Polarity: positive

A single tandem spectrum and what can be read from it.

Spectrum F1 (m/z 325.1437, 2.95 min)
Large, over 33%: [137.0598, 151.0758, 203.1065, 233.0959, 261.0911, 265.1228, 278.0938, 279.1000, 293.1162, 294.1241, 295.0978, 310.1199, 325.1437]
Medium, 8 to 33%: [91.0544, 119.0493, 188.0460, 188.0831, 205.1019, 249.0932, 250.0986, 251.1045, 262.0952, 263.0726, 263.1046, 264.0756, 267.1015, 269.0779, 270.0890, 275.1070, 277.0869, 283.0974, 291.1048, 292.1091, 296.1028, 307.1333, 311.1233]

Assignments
F1 (325.1437): Ion formula C20H21O4+; adduct and structure open.
Annotated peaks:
  91.0544 C7H7+
  119.0493 C8H7O+
  137.0598 C8H9O2+ (loss of C12H12O2)
  151.0758 C9H11O2+ (loss of C11H10O2)
  188.0460 C11H8O3+•
  188.0831 C12H12O2+•
  203.1065 C13H15O2+ (loss of C7H6O2)
  205.1019 C16H13+ (loss of C4H8O4)
  233.0959 C17H13O+ (loss of C3H8O3)
  250.0986 C17H14O2+•
  261.0911 C18H13O2+ (loss of C2H8O2)
  265.1228 C18H17O2+ (loss of C2H4O2)
  267.1015 C17H15O3+ (loss of C3H6O)
  270.0890 C16H14O4+•
  275.1070 C19H15O2+ (loss of CH6O2)
  277.0869 C18H13O3+ (loss of C2H8O)
  278.0938 C18H14O3+•
  283.0974 C17H15O4+ (loss of C3H6)
  292.1091 C19H16O3+•
  307.1333 C20H19O3+ (loss of H2O)
  310.1199 C19H18O4+•
  325.1437 C20H21O4+ precursor
